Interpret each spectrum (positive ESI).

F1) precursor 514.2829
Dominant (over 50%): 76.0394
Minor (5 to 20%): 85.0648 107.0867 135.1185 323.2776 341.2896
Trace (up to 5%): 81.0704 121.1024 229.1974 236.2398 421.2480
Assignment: Best structure, with high confidence: Sulfoglycolithocholic acid, CC(CCC(=O)NCC(=O)O)C1CCC2C3CCC4CC(OS(=O)(=O)O)CCC4(C)C3CCC12C (C26H43NO7S, [M+H]+). Observed at 252 s.
Structure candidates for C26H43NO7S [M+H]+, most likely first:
  Sulfoglycolithocholic acid, CC(CCC(=O)NCC(=O)O)C1CCC2C3CCC4CC(OS(=O)(=O)O)CCC4(C)C3CCC12C (0.92)
  none of these (0.08)
Peak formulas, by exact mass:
  m/z 76.0394 C2H6NO2+
  m/z 81.0704 C6H9+
  m/z 85.0648 C5H9O+
  m/z 229.1974 C14H29S+
  m/z 323.2776 C21H39S+
  m/z 341.2896 C21H41OS+

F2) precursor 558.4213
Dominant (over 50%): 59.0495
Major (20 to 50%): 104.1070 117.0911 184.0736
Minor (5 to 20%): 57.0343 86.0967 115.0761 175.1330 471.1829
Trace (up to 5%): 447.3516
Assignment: The ion is C27H60NO10+. Observed at 261 s.
Peak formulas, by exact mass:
  m/z 57.0343 C3H5O+
  m/z 59.0495 C3H7O+
  m/z 115.0761 C6H11O2+
  m/z 117.0911 C6H13O2+
  m/z 175.1330 C9H19O3+
  m/z 184.0736 C9H12O4+•

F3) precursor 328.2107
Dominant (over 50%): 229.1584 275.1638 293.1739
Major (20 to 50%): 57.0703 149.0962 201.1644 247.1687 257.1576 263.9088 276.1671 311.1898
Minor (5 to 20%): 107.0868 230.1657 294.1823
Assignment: C17H30NO5+; most likely C17H26O5 as [M+NH4]+. No structure assigned. Observed at 262 s.
Peak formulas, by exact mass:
  m/z 57.0703 C4H9+
  m/z 149.0962 C10H13O+
  m/z 201.1644 C15H21+
  m/z 229.1584 C16H21O+ (loss of CH9NO4)
  m/z 230.1657 C16H22O+•
  m/z 247.1687 C16H23O2+ (loss of CH7NO3)
  m/z 275.1638 C17H23O3+ (loss of 2 H2O + NH3)
  m/z 293.1739 C17H25O4+ (loss of H2O + NH3)
  m/z 294.1823 C17H26O4+•

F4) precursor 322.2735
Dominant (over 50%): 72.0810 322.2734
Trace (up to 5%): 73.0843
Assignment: C20H36NO2+; most likely C20H35NO2 as [M+H]+. No structure assigned. Observed at 268 s.
Structure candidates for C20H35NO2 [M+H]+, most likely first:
  CN(C)CCOCCOc1ccc(C(C)(C)CC(C)(C)C)cc1 (0.36)
  N,N-dimethyl-2-[2-(4-octylphenoxy)ethoxy]ethanamine, CCCCCCCCc1ccc(OCCOCCN(C)C)cc1 (0.07)
  CC(C)Cc1ccc(CC(C)C)c(OCCOCCN(C)C)c1 (0.03)
  none of these (0.54)
Peak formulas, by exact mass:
  m/z 72.0810 C4H10N+
  m/z 322.2734 precursor

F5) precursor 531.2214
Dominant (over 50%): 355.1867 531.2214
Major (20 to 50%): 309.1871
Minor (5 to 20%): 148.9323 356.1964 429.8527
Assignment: C26H36NaO10+; most likely C26H36O10 as [M+Na]+. No structure assigned. Observed at 271 s.
Peak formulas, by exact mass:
  m/z 355.1867 C20H28NaO4+
  m/z 531.2214 precursor

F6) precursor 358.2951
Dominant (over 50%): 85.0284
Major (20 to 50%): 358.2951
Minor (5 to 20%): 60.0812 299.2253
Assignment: The ion is C20H40NO4+. Class: Fatty Acyls. Observed at 275 s.
Peak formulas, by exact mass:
  m/z 60.0812 C3H10N+
  m/z 85.0284 C4H5O2+
  m/z 358.2951 precursor

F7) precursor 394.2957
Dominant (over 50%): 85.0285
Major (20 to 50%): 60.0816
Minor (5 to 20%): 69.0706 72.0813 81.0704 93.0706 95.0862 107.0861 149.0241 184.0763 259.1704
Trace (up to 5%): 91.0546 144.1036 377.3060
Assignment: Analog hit: CAR 18:2 | [M+H]+ | delta -30.0470 | -C2H6. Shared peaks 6, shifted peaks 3. That gives C23H39NO4 ([M+H]+). Treat the relationship as a lead only. Observed at 280 s.
Peak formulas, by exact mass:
  m/z 60.0816 C3H10N+
  m/z 69.0706 C5H9+
  m/z 81.0704 C6H9+
  m/z 85.0285 C4H5O2+
  m/z 91.0546 C7H7+
  m/z 93.0706 C7H9+
  m/z 95.0862 C7H11+

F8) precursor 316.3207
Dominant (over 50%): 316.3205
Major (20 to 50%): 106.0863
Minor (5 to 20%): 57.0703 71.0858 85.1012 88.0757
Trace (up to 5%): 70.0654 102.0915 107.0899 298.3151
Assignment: The ion is C19H42NO2+. Observed at 281 s.
Peak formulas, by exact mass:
  m/z 57.0703 C4H9+
  m/z 71.0858 C5H11+
  m/z 85.1012 C6H13+
  m/z 316.3205 precursor

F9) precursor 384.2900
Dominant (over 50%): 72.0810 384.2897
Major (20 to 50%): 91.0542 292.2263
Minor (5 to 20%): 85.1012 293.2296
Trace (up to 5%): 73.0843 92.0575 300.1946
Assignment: The ion is C25H38NO2+. Observed at 283 s.
Peak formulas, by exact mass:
  m/z 72.0810 C4H10N+
  m/z 85.1012 C6H13+
  m/z 91.0542 C7H7+
  m/z 292.2263 C18H30NO2+ (loss of C7H8)
  m/z 300.1946 C19H26NO2+ (loss of C6H12)
  m/z 384.2897 precursor

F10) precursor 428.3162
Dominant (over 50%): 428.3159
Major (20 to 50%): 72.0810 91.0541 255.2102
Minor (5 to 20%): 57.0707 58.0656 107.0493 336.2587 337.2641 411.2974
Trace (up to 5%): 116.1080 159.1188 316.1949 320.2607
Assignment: The ion is C27H42NO3+. Observed at 284 s.
Peak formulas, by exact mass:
  m/z 57.0707 C4H9+
  m/z 58.0656 C3H8N+
  m/z 72.0810 C4H10N+
  m/z 91.0541 C7H7+
  m/z 107.0493 C7H7O+
  m/z 116.1080 C6H14NO+
  m/z 255.2102 C19H27+
  m/z 428.3159 precursor

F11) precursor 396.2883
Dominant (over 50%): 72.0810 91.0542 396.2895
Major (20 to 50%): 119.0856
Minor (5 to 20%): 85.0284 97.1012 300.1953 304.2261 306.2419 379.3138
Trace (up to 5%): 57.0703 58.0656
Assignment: The ion is C26H38NO2+. Observed at 287 s.
Peak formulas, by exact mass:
  m/z 57.0703 C4H9+
  m/z 58.0656 C3H8N+
  m/z 72.0810 C4H10N+
  m/z 85.0284 C4H5O2+
  m/z 91.0542 C7H7+
  m/z 97.1012 C7H13+
  m/z 119.0856 C9H11+
  m/z 300.1953 C19H26NO2+ (loss of C7H12)
  m/z 304.2261 C19H30NO2+ (loss of C7H8)
  m/z 306.2419 C19H32NO2+ (loss of C7H6)
  m/z 396.2895 precursor

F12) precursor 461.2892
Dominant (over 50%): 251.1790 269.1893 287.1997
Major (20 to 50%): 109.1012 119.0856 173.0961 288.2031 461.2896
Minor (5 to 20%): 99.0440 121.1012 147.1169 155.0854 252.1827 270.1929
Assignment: C27H41O6+; most likely C27H40O6 as [M+H]+. No structure assigned. Observed at 289 s.
Peak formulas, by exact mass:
  m/z 99.0440 C5H7O2+
  m/z 109.1012 C8H13+
  m/z 119.0856 C9H11+
  m/z 121.1012 C9H13+
  m/z 147.1169 C11H15+
  m/z 155.0854 C12H11+
  m/z 173.0961 C12H13O+
  m/z 251.1790 C19H23+
  m/z 269.1893 C19H25O+
  m/z 287.1997 C19H27O2+
  m/z 461.2896 precursor

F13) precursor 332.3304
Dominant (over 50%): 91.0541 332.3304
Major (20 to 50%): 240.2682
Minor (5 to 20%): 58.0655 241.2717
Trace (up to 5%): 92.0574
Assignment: Benzyl-dimethyl-tetradecylammonium, CCCCCCCCCCCCCC[N+](C)(C)Cc1ccccc1 or a close isomer (C23H42N, [M]+). Class: Benzene and substituted derivatives. Observed at 309 s.
Structure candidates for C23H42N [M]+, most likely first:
  Benzyl-dimethyl-tetradecylammonium, CCCCCCCCCCCCCC[N+](C)(C)Cc1ccccc1 (0.97)
  none of these (0.03)
Peak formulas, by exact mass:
  m/z 58.0655 C3H8N+
  m/z 91.0541 C7H7+
  m/z 240.2682 C16H34N+ (loss of C7H8)
  m/z 332.3304 precursor

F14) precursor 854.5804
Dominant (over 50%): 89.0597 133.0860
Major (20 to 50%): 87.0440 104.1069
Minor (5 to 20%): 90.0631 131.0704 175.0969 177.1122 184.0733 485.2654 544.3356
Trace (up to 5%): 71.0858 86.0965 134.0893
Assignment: The ion is C43H84NO15+. Observed at 310 s.
Peak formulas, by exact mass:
  m/z 71.0858 C5H11+
  m/z 87.0440 C4H7O2+
  m/z 89.0597 C4H9O2+
  m/z 131.0704 C6H11O3+
  m/z 133.0860 C6H13O3+
  m/z 175.0969 C8H15O4+
  m/z 177.1122 C8H17O4+
  m/z 544.3356 C24H50NO12+

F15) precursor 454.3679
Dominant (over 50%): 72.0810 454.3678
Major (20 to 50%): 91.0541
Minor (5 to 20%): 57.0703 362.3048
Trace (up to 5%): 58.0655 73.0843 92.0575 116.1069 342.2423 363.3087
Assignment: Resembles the [M]+ spectrum of UNII-NJX1653L36 (Cc1cc(C(C)(C)CC(C)(C)C)ccc1OCCOCC[N+](C)(C)Cc1ccccc1, m/z 426.3367); the precursor differs by +C2H4. (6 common, 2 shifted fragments) That gives C30H48NO2+. The link is tentative. Observed at 311 s.
Peak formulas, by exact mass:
  m/z 57.0703 C4H9+
  m/z 58.0655 C3H8N+
  m/z 72.0810 C4H10N+
  m/z 91.0541 C7H7+
  m/z 116.1069 C6H14NO+
  m/z 342.2423 C22H32NO2+
  m/z 362.3048 C23H40NO2+ (loss of C7H8)
  m/z 454.3678 precursor

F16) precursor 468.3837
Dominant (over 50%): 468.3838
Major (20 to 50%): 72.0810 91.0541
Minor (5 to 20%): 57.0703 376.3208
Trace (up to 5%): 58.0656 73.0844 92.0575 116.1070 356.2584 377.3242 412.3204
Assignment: Level 3: related to the [M]+ ion of UNII-NJX1653L36, Cc1cc(C(C)(C)CC(C)(C)C)ccc1OCCOCC[N+](C)(C)Cc1ccccc1, with +C3H6 (+42.0470 Da). 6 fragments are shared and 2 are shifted. Ion formula C31H50NO2+. The scaffold is a hypothesis. Observed at 314 s.
Peak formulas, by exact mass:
  m/z 57.0703 C4H9+
  m/z 58.0656 C3H8N+
  m/z 72.0810 C4H10N+
  m/z 91.0541 C7H7+
  m/z 376.3208 C24H42NO2+ (loss of C7H8)
  m/z 468.3838 precursor

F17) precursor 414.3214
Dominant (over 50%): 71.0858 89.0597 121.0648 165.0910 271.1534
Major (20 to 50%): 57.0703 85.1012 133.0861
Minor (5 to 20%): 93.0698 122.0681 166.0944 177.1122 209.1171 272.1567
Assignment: The ion is C23H44NO5+. Observed at 322 s.
Peak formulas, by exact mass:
  m/z 57.0703 C4H9+
  m/z 71.0858 C5H11+
  m/z 85.1012 C6H13+
  m/z 93.0698 C7H9+
  m/z 121.0648 C8H9O+
  m/z 165.0910 C10H13O2+
  m/z 209.1171 C12H17O3+
  m/z 271.1534 C14H23O5+

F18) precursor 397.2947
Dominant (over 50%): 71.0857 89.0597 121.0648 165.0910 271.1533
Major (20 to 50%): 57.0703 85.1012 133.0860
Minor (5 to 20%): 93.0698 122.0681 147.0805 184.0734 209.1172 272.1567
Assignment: C23H41O5+; most likely C23H40O5 as [M+H]+. No structure assigned. Observed at 322 s.
Structure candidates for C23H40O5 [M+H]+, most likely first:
  nonoxynol 4, CCCCCCCCCc1ccc(OCCOCCOCCOCCO)cc1 (0.28)
  CCCCCCC(C)(C)c1ccc(OCCOCCOCCOCCO)cc1 (0.09)
  none of these (0.63)
Peak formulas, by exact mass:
  m/z 57.0703 C4H9+
  m/z 71.0857 C5H11+
  m/z 85.1012 C6H13+
  m/z 93.0698 C7H9+
  m/z 121.0648 C8H9O+
  m/z 147.0805 C10H11O+
  m/z 165.0910 C10H13O2+
  m/z 184.0734 C9H12O4+•
  m/z 209.1172 C12H17O3+
  m/z 271.1533 C14H23O5+

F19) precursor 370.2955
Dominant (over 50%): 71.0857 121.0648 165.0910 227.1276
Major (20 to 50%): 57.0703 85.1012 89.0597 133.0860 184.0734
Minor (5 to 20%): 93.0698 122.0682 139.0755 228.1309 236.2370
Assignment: The ion is best explained as C21H40NO4+. Observed at 323 s.
Peak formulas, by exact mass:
  m/z 57.0703 C4H9+
  m/z 71.0857 C5H11+
  m/z 85.1012 C6H13+
  m/z 93.0698 C7H9+
  m/z 121.0648 C8H9O+
  m/z 139.0755 C8H11O2+
  m/z 165.0910 C10H13O2+
  m/z 184.0734 C9H12O4+•
  m/z 227.1276 C12H19O4+
  m/z 236.2370 C16H30N+

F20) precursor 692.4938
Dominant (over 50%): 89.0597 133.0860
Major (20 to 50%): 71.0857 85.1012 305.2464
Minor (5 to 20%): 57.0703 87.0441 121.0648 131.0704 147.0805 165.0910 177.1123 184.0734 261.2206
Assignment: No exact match. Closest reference: Nonoxynol-9, CCCCCCCCCc1ccc(OCCOCCOCCOCCOCCOCCOCCOCCOCCO)cc1 ([M+NH4]+ 634.4525), shifted by +58.0419 (+C3H6O). 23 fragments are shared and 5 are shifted. Ion C36H70NO11+, neutral C36H66O11. The link is tentative. Observed at 324 s.
Peak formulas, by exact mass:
  m/z 57.0703 C4H9+
  m/z 71.0857 C5H11+
  m/z 85.1012 C6H13+
  m/z 87.0441 C4H7O2+
  m/z 89.0597 C4H9O2+
  m/z 121.0648 C8H9O+
  m/z 131.0704 C6H11O3+
  m/z 133.0860 C6H13O3+
  m/z 147.0805 C10H11O+
  m/z 165.0910 C10H13O2+
  m/z 177.1123 C8H17O4+
  m/z 305.2464 C20H33O2+

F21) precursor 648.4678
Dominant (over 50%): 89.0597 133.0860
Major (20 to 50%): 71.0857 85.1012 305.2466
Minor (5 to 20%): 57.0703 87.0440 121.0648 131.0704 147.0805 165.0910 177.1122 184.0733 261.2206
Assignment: Level 3: related to the [M+NH4]+ ion of Nonoxynol-9, CCCCCCCCCc1ccc(OCCOCCOCCOCCOCCOCCOCCOCCOCCO)cc1, with +CH2 (+14.0157 Da). 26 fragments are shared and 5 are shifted. So [M+NH4]+ of C34H62O10. Probably one more CH2 (methylated form or homolog); the site is not known. Observed at 324 s.
Peak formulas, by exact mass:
  m/z 57.0703 C4H9+
  m/z 71.0857 C5H11+
  m/z 85.1012 C6H13+
  m/z 87.0440 C4H7O2+
  m/z 121.0648 C8H9O+
  m/z 131.0704 C6H11O3+
  m/z 147.0805 C10H11O+
  m/z 165.0910 C10H13O2+
  m/z 261.2206 C18H29O+
  m/z 305.2466 C20H33O2+

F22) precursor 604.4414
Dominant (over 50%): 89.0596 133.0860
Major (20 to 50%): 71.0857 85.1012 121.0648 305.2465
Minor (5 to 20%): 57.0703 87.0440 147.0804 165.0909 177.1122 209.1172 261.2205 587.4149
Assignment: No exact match. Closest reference: Nonoxynol-9, CCCCCCCCCc1ccc(OCCOCCOCCOCCOCCOCCOCCOCCOCCO)cc1 ([M+NH4]+ 634.4525), shifted by -30.0106 (-CH2O). (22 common, 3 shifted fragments) Likely C32H58O9, observed as [M+NH4]+. The link is tentative. Observed at 325 s.
Peak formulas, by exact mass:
  m/z 57.0703 C4H9+
  m/z 71.0857 C5H11+
  m/z 85.1012 C6H13+
  m/z 87.0440 C4H7O2+
  m/z 121.0648 C8H9O+
  m/z 147.0804 C10H11O+
  m/z 165.0909 C10H13O2+
  m/z 209.1172 C12H17O3+
  m/z 261.2205 C18H29O+
  m/z 305.2465 C20H33O2+
  m/z 587.4149 C32H59O9+ (loss of NH3)

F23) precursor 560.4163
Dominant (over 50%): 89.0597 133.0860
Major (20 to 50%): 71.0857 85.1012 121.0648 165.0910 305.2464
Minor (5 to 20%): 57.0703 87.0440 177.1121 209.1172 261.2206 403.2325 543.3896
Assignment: C30H58NO8+; most likely C30H54O8 as [M+NH4]+. No structure assigned. Observed at 325 s.
Peak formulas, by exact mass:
  m/z 57.0703 C4H9+
  m/z 71.0857 C5H11+
  m/z 85.1012 C6H13+
  m/z 87.0440 C4H7O2+
  m/z 121.0648 C8H9O+
  m/z 165.0910 C10H13O2+
  m/z 209.1172 C12H17O3+
  m/z 261.2206 C18H29O+
  m/z 305.2464 C20H33O2+
  m/z 403.2325 C20H35O8+
  m/z 543.3896 C30H55O8+ (loss of NH3)

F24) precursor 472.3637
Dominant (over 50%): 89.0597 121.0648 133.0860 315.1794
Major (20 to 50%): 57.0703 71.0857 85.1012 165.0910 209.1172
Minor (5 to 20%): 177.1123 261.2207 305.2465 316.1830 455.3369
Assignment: C26H50NO6+; most likely C26H46O6 as [M+NH4]+. No structure assigned. Observed at 326 s.
Peak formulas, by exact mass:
  m/z 57.0703 C4H9+
  m/z 71.0857 C5H11+
  m/z 85.1012 C6H13+
  m/z 121.0648 C8H9O+
  m/z 165.0910 C10H13O2+
  m/z 209.1172 C12H17O3+
  m/z 315.1794 C16H27O6+
  m/z 455.3369 C26H47O6+ (loss of NH3)

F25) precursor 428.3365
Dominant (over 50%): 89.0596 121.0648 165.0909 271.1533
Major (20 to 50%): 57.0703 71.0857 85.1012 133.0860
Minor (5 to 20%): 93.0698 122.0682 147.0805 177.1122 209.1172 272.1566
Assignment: C24H46NO5+; most likely C24H42O5 as [M+NH4]+. No structure assigned. Observed at 327 s.
Peak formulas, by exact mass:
  m/z 57.0703 C4H9+
  m/z 71.0857 C5H11+
  m/z 85.1012 C6H13+
  m/z 93.0698 C7H9+
  m/z 121.0648 C8H9O+
  m/z 147.0805 C10H11O+
  m/z 165.0909 C10H13O2+
  m/z 209.1172 C12H17O3+
  m/z 271.1533 C14H23O5+

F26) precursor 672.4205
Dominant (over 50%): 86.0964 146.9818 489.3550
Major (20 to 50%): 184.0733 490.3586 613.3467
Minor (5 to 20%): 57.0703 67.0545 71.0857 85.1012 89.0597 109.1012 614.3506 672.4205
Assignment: [M+Na]+ of PC 25:1;O, C33H64NO9P. Observed at 328 s.
Peak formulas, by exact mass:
  m/z 57.0703 C4H9+
  m/z 67.0545 C5H7+
  m/z 71.0857 C5H11+
  m/z 85.1012 C6H13+
  m/z 86.0964 C5H12N+
  m/z 109.1012 C8H13+
  m/z 146.9818 C2H5NaO4P+
  m/z 613.3467 C30H55NaO9P+ (loss of C3H9N)
  m/z 672.4205 precursor

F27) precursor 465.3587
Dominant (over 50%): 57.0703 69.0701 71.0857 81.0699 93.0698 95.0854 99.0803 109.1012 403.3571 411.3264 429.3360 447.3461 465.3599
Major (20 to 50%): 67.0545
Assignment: The ion is C28H49O5+. Observed at 328 s.
Peak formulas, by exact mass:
  m/z 57.0703 C4H9+
  m/z 67.0545 C5H7+
  m/z 69.0701 C5H9+
  m/z 71.0857 C5H11+
  m/z 81.0699 C6H9+
  m/z 93.0698 C7H9+
  m/z 95.0854 C7H11+
  m/z 99.0803 C6H11O+
  m/z 109.1012 C8H13+
  m/z 403.3571 C27H47O2+ (loss of CH2O3)
  m/z 411.3264 C28H43O2+ (loss of 3 H2O)
  m/z 429.3360 C28H45O3+ (loss of 2 H2O)
  m/z 447.3461 C28H47O4+ (loss of H2O)
  m/z 465.3599 precursor

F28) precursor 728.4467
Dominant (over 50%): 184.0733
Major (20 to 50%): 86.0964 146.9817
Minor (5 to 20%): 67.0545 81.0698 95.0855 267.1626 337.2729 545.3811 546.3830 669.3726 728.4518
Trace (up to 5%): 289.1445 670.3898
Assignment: The ion is C36H68NNaO10P+. Observed at 329 s.
Peak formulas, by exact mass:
  m/z 67.0545 C5H7+
  m/z 81.0698 C6H9+
  m/z 86.0964 C5H12N+
  m/z 95.0855 C7H11+
  m/z 146.9817 C2H5NaO4P+
  m/z 289.1445 C17H21O4+
  m/z 669.3726 C33H59NaO10P+ (loss of C3H9N)
  m/z 728.4518 precursor

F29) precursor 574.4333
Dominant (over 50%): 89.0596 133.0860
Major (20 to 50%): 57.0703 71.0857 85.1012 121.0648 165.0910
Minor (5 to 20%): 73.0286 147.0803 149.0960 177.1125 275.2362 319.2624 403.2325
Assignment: C31H60NO8+; most likely C31H56O8 as [M+NH4]+. No structure assigned. Observed at 331 s.
Structure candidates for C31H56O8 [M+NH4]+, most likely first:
  CCCCCCCCCCCc1ccc(OCCOCCOCCOCCOCCOCCOCCO)cc1 (in silico) (0.15)
  none of these (0.85)
Peak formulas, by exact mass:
  m/z 57.0703 C4H9+
  m/z 71.0857 C5H11+
  m/z 73.0286 C3H5O2+
  m/z 85.1012 C6H13+
  m/z 121.0648 C8H9O+
  m/z 147.0803 C10H11O+
  m/z 149.0960 C10H13O+
  m/z 165.0910 C10H13O2+
  m/z 275.2362 C19H31O+
  m/z 403.2325 C20H35O8+

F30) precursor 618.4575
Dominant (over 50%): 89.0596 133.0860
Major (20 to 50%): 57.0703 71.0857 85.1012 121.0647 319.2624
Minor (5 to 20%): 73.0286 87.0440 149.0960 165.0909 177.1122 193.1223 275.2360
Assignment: Level 3: related to the [M+NH4]+ ion of Nonoxynol-9, CCCCCCCCCc1ccc(OCCOCCOCCOCCOCCOCCOCCOCCOCCO)cc1, with -O (-15.9949 Da). (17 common, 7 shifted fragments) Ion C33H64NO9+, neutral C33H60O9. Likely change: one oxygen fewer (a deoxy form). The scaffold is a hypothesis. Observed at 332 s.
Peak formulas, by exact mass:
  m/z 57.0703 C4H9+
  m/z 71.0857 C5H11+
  m/z 85.1012 C6H13+
  m/z 87.0440 C4H7O2+
  m/z 121.0647 C8H9O+
  m/z 149.0960 C10H13O+
  m/z 165.0909 C10H13O2+
  m/z 193.1223 C12H17O2+
  m/z 275.2360 C19H31O+
  m/z 319.2624 C21H35O2+

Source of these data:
Source: Homo sapiens
Acquired on: Q Exactive
Preparation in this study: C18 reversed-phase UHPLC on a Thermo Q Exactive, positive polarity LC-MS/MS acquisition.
Method: C18 RP-UHPLC, positive mode, Q Exactive
Material: blood plasma
Study: ONR HumanStudy
Keywords: Sleep
